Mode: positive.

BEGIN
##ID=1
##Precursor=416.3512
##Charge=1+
[73.029,8] = C3H5O2+
[81.070,14] = C6H9+
[89.060,24]
[95.085,14] = C7H11+
[107.085,12] = C8H11+
[109.101,12] = C8H13+
[119.085,8] = C9H11+
[121.101,10] = C9H13+
[133.086,12]
[133.101,9] = C10H13+
[135.117,11] = C10H15+
[147.117,12] = C11H15+
[149.133,9] = C11H17+
[161.132,10] = C12H17+
[175.148,7] = C13H19+
[215.180,8] = C16H23+
[399.326,27] = C27H43O2+
[416.353,100] = C27H46NO2+ (precursor)
END
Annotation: Composition C27H46NO2+; not identified further. Likely class: Steroids and steroid derivatives. Estimated probability 0.99. It comes off at 3.7 min.

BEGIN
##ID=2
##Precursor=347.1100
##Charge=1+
[67.055,4] = C5H7+
[69.070,7] = C5H9+
[81.070,10] = C6H9+
[85.065,4] = C5H9O+
[93.070,6] = C7H9+
[95.086,9] = C7H11+
[105.070,3] = C8H9+
[107.086,7] = C8H11+
[109.101,12] = C8H13+
[119.086,8] = C9H11+
[121.102,7] = C9H13+
[123.080,4] = C8H11O+
[125.097,7] = C8H13O+
[133.101,3] = C10H13+
[135.081,3] = C9H11O+
[135.117,4] = C10H15+
[149.096,4] = C10H13O+
[347.110,100] = C16H20NaO7+ (precursor)
END
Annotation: Ion C16H20NaO7+, likely [M+Na]+ of C16H20O7; structure open. This ion alone may not settle the call. Estimated probability 0.91. It comes off at 3.4 min.

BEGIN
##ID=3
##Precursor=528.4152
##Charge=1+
[95.060,64] = C5H7N2+
[107.086,3] = C8H11+
[112.087,48] = C5H10N3+
[492.394,30] = C32H50N3O+
[493.397,5]
[510.405,33] = C32H52N3O2+
[511.408,6]
[528.416,100] = C32H54N3O3+ (precursor)
END
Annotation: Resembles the [M+H]+ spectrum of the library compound (CC(CCC(=O)NCCc1c[nH]cn1)C1CCC2C3C(O)CC4CC(O)CCC4(C)C3CCC12C, m/z 486.3690); the precursor differs by +C3H6. 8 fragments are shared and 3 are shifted. Likely C32H53N3O3, observed as [M+H]+. The formula is firmer than the structure. It comes off at 3.6 min.

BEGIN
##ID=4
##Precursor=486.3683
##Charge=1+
[73.029,9] = C3H5O2+
[89.060,8]
[93.070,2] = C7H9+
[95.060,27] = C5H7N2+
[95.085,2] = C7H11+
[99.044,4] = C5H7O2+
[107.085,3] = C8H11+
[112.087,46] = C5H10N3+
[125.096,3] = C8H13O+
[133.086,4]
[143.107,2] = C8H15O2+
[183.101,2] = C10H15O3+
[432.338,3] = C29H42N3+
[450.348,31] = C29H44N3O+
[451.351,4]
[468.359,36] = C29H46N3O2+
[469.362,4]
[486.369,100] = C29H48N3O3+ (precursor)
END
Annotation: Ion C29H48N3O3+, likely [M+H]+ of C29H47N3O3; structure open. Likely class: Steroids and steroid derivatives. Estimated probability 0.94. It comes off at 3.1 min.
Possible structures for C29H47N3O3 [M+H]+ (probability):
CC(CCC(=O)NCCc1cnc[nH]1)C1CCC2C3CC(O)C4CC(O)CCC4(C)C3CCC12C (in silico), p=10%
not listed, p=90%

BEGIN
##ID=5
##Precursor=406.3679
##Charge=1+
[81.070,50] = C6H9+
[95.086,70] = C7H11+
[97.101,37] = C7H13+
[107.086,58] = C8H11+
[109.101,100] = C8H13+
[113.096,41] = C7H13O+
[119.086,43] = C9H11+
[121.101,40] = C9H13+
[125.096,52] = C8H13O+
[133.101,35] = C10H13+
[135.117,41] = C10H15+
[217.143,49]
[229.143,58]
[233.115,45]
[353.320,91] = C26H41+
[371.245,63]
[371.331,40] = C26H43O+
[406.370,63] = C26H48NO2+ (precursor)
END
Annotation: Composition C26H48NO2+; not identified further. Likely class: Steroids and steroid derivatives. Estimated probability 0.97. It comes off at 3.3 min.

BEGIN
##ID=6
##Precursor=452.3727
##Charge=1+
[81.070,13] = C6H9+
[93.070,11] = C7H9+
[95.086,20] = C7H11+
[107.085,14] = C8H11+
[109.101,16] = C8H13+
[119.085,9] = C9H11+
[121.101,13] = C9H13+
[133.101,9] = C10H13+
[135.117,12] = C10H15+
[147.117,10] = C11H15+
[161.132,9] = C12H17+
[163.148,9] = C12H19+
[215.180,12] = C16H23+
[399.326,52] = C27H43O2+
[416.352,100] = C27H46NO2+
[417.353,12]
[434.363,71] = C27H48NO3+
[435.365,10]
END
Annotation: Composition C27H50NO4+; not identified further. Likely class: Steroids and steroid derivatives. Estimated probability 0.99. It comes off at 3.7 min.

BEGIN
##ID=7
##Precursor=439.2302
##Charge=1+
[81.070,2] = C6H9+
[87.044,3] = C4H7O2+
[93.070,2] = C7H9+
[95.086,4] = C7H11+
[97.101,1] = C7H13+
[99.044,1] = C5H7O2+
[107.085,1] = C8H11+
[109.101,5] = C8H13+
[123.081,1] = C8H11O+
[125.096,3] = C8H13O+
[133.101,1] = C10H13+
[155.106,1] = C9H15O2+
[195.100,5] = C9H16NaO3+
[211.094,12] = C9H16NaO4+
[229.143,1] = C12H21O4+
[251.125,6] = C12H20NaO4+
[267.120,8] = C12H20NaO5+
[439.230,100] = C21H36NaO8+ (precursor)
END
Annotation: Ion C21H36NaO8+, likely [M+Na]+ of C21H36O8; structure open. Estimated probability 0.96. It comes off at 3.4 min.

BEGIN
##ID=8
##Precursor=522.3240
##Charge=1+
[81.070,18] = C6H9+
[97.101,24]
[107.085,21] = C8H11+
[109.101,18] = C8H13+
[126.022,100] = C2H8NO3S+
[145.101,61] = C11H13+
[147.117,17] = C11H15+
[159.117,53] = C12H15+
[171.117,22] = C13H15+
[173.132,19] = C13H17+
[199.148,20] = C15H19+
[213.164,22] = C16H21+
[227.179,21] = C17H23+
[241.195,21] = C18H25+
[250.110,23] = C10H20NO4S+
[253.195,37] = C19H25+
[379.300,63] = C27H39O+
[504.314,94] = C29H46NO4S+
END
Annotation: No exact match. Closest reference: Taurocholic acid, CC(CCC(=O)NCCS(=O)(=O)O)C1CCC2C3C(O)CC4CC(O)CCC4(C)C3CC(O)C12C ([M+H-2H2O]+ 480.2778), shifted by +42.0470 (+C3H6). (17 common, 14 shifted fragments) That gives C29H48NO5S+. Treat the relationship as a lead only. It comes off at 3.3 min.

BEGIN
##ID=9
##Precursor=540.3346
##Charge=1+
[81.070,14] = C6H9+
[95.085,13] = C7H11+
[97.101,17] = C7H13+
[109.101,14] = C8H13+
[126.022,79] = C2H8NO3S+
[145.101,46] = C11H13+
[159.117,34] = C12H15+
[171.117,18] = C13H15+
[199.148,14] = C15H19+
[213.164,21] = C16H21+
[227.180,19] = C17H23+
[241.195,18] = C18H25+
[250.110,20] = C10H20NO4S+
[253.195,28] = C19H25+
[255.210,13] = C19H27+
[379.300,55] = C27H39O+
[504.314,100] = C29H46NO4S+
[505.317,14]
END
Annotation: Composition C29H50NO6S+; not identified further. Likely class: Steroids and steroid derivatives. Estimated probability 0.99. It comes off at 3.3 min.

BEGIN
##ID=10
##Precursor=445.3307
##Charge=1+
[59.050,31] = C3H7O+
[69.070,39] = C5H9+
[81.070,41] = C6H9+
[93.070,27] = C7H9+
[95.085,39] = C7H11+
[107.085,36] = C8H11+
[109.101,56] = C8H13+
[121.101,23] = C9H13+
[145.101,24] = C11H13+
[159.080,22] = C11H11O+
[173.096,42] = C12H13O+
[215.143,27] = C15H19O+
[275.163,34] = C17H23O3+
[299.200,28] = C20H27O2+
[301.216,27] = C20H29O2+
[409.312,25] = C28H41O2+
[427.322,100] = C28H43O3+
[445.334,94] = C28H45O4+ (precursor)
END
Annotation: Composition C28H45O4+; not identified further. Likely class: Steroids and steroid derivatives. Estimated probability 1.00. It comes off at 3.6 min.

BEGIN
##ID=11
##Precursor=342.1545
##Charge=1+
[87.044,13] = C4H7O2+
[99.044,9] = C5H7O2+
[105.033,10] = C7H5O+
[115.039,6] = C5H7O3+
[149.060,100] = C9H9O2+
[150.063,6]
[159.065,24] = C7H11O4+
[163.075,4] = C10H11O2+
END
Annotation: Ion C16H24NO7+, likely [M+NH4]+ of C16H20O7; structure open. Estimated probability 0.94. It comes off at 3.4 min.

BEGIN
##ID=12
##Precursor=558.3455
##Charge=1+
[81.070,11] = C6H9+
[95.086,10] = C7H11+
[97.101,14]
[107.086,11] = C8H11+
[109.101,11] = C8H13+
[126.022,64] = C2H8NO3S+
[145.101,33] = C11H13+
[159.117,25] = C12H15+
[171.117,13] = C13H15+
[199.148,14] = C15H19+
[213.164,17] = C16H21+
[227.180,16] = C17H23+
[241.195,15]
[250.111,14] = C10H20NO4S+
[253.195,24] = C19H25+
[379.300,41] = C27H39O+
[504.314,100] = C29H46NO4S+
[505.317,15]
END
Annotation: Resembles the [M+H]+ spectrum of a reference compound (CC(CCCNCCS(=O)(=O)O)C1CCC2C3C(O)CC4CC(O)CCC4(C)C3CC(O)C12C, m/z 502.3197); the precursor differs by +C3H4O. (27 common, 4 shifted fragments) So [M+H]+ of C29H51NO7S. The scaffold is a hypothesis. It comes off at 3.3 min.

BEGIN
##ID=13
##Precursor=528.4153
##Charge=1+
[59.049,7] = C3H7O+
[71.049,4] = C4H7O+
[81.070,5] = C6H9+
[93.070,5] = C7H9+
[95.060,78] = C5H7N2+
[99.044,8] = C5H7O2+
[107.085,5] = C8H11+
[109.065,4] = C7H9O+
[109.101,4] = C8H13+
[112.087,52] = C5H10N3+
[121.101,4] = C9H13+
[125.096,6] = C8H13O+
[127.075,5] = C7H11O2+
[143.107,5] = C8H15O2+
[492.395,18] = C32H50N3O+
[510.405,19] = C32H52N3O2+
[511.408,4]
[528.416,100] = C32H54N3O3+ (precursor)
END
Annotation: Ion C32H54N3O3+, likely [M+H]+ of C32H53N3O3; structure open. Likely class: Steroids and steroid derivatives. Estimated probability 0.94. It comes off at 3.2 min.
Possible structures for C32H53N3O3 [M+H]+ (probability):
CC(CCCC(C)C1CCC2C3C(O)CC4CC(O)CCC4(C)C3CCC12C)C(=O)NCCc1cnc[nH]1 (in silico), p=7%
CCC1C(O)C2C3CCC(C(C)CC(C)C(=O)NCCc4cnc[nH]4)C3(C)CCC2C2(C)CCC(O)CC12 (in silico), p=6%
not listed, p=87%

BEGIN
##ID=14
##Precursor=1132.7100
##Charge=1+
[81.034,4] = C5H5O+
[126.022,25] = C2H8NO3S+
[145.101,9] = C11H13+
[159.117,5] = C12H15+
[213.162,4]
[241.195,4] = C18H25+
[250.110,5]
[253.196,6] = C19H25+
[379.299,21]
[504.314,100]
[505.318,13]
[522.324,49]
[540.337,14]
END
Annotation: Ion C58H106N3O14S2+, likely [2M+NH4]+ of C29H51NO7S; structure open. Likely class: Steroids and steroid derivatives. This ion alone may not settle the call. Estimated probability 0.91. It comes off at 3.3 min.

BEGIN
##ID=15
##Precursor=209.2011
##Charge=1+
[72.081,100] = C4H10N+
[87.044,7]
[93.033,5]
[93.070,5] = C7H9+
[106.041,10]
[121.065,13]
[122.096,16] = C8H12N+
[138.128,43] = C9H16N+
[149.060,19]
[153.091,5]
[177.055,7]
[192.175,60] = C13H22N+
[193.178,5]
[209.201,26] = C13H25N2+ (precursor)
END
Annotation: Ion C13H25N2+, likely [M+H]+ of C13H24N2; structure open. Estimated probability 0.93. It comes off at 2.9 min.

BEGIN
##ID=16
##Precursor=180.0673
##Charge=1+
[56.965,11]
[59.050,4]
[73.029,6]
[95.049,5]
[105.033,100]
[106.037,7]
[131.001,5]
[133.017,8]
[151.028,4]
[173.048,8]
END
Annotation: Unassigned. It comes off at 3.1 min.

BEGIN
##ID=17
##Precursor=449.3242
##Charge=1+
[81.070,23] = C6H9+
[95.085,37] = C7H11+
[97.101,24] = C7H13+
[107.085,31] = C8H11+
[109.101,26] = C8H13+
[125.096,21] = C8H13O+
[133.064,21]
[133.101,20] = C10H13+
[135.117,19] = C10H15+
[147.117,22] = C11H15+
[152.057,34]
[159.117,24] = C12H15+
[227.179,21] = C17H23+
[385.308,20]
[395.294,54] = C27H39O2+
[413.305,100] = C27H41O3+
[414.306,18]
[431.316,45] = C27H43O4+
END
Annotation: Best ion formula, uncertain: C27H45O5+. Estimated probability 0.57. It comes off at 3.6 min.

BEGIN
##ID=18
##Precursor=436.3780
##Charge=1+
[81.070,30] = C6H9+
[95.085,23] = C7H11+
[107.085,20] = C8H11+
[109.101,31] = C8H13+
[119.085,12] = C9H11+
[121.101,18] = C9H13+
[135.117,18] = C10H15+
[147.117,18] = C11H15+
[149.133,16] = C11H17+
[161.133,16] = C12H17+
[163.148,13] = C12H19+
[215.179,14] = C16H23+
[365.320,12] = C27H41+
[383.331,52] = C27H43O+
[400.359,48] = C27H46NO+
[418.368,100] = C27H48NO2+
[419.371,15]
[436.379,48] = C27H50NO3+ (precursor)
END
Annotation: Composition C27H50NO3+; not identified further. Likely class: Steroids and steroid derivatives. Estimated probability 0.99. It comes off at 3.2 min.

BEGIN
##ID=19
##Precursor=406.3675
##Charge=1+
[81.070,29] = C6H9+
[95.086,30] = C7H11+
[107.086,22] = C8H11+
[109.101,27] = C8H13+
[113.096,23] = C7H13O+
[121.101,21] = C9H13+
[135.117,28] = C10H15+
[147.117,19] = C11H15+
[149.133,26] = C11H17+
[189.164,17] = C14H21+
[215.179,17] = C16H23+
[243.211,19]
[255.210,20]
[283.242,18]
[353.320,72] = C26H41+
[371.331,22] = C26H43O+
[388.357,100] = C26H46NO+
[406.372,24] = C26H48NO2+ (precursor)
END
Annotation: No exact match. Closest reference: rosiptor, C=C1CCC2C(CN)C(C3(C)CCC(O)CC3CO)CCC12C ([M+H]+ 322.2741), shifted by +84.0939 (+C6H12). 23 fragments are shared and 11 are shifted. So [M+H]+ of C26H47NO2. The scaffold is a hypothesis. It comes off at 3.6 min.

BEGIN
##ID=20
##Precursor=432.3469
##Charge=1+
[81.070,16] = C6H9+
[95.085,18] = C7H11+
[97.101,15] = C7H13+
[107.085,15] = C8H11+
[109.101,22] = C8H13+
[121.101,11] = C9H13+
[145.101,12] = C11H13+
[147.117,13] = C11H15+
[159.117,13] = C12H15+
[163.148,15] = C12H19+
[199.148,11] = C15H19+
[213.164,11] = C16H21+
[255.210,12] = C19H27+
[379.299,12] = C27H39O+
[397.310,100] = C27H41O2+
[398.314,13]
[414.337,55] = C27H44NO2+
[432.347,82] = C27H46NO3+ (precursor)
END
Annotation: Composition C27H46NO3+; not identified further. Likely class: Steroids and steroid derivatives. Estimated probability 0.98. It comes off at 3.4 min.

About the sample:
Source given for the study: environmental samples
Acquired on: Q Exactive
Study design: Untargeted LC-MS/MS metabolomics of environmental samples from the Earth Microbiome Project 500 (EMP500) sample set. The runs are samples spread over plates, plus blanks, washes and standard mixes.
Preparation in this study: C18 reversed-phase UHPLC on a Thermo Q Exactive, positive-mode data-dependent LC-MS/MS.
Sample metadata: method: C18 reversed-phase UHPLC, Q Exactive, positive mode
Dataset: EMP 500 Metabolomics
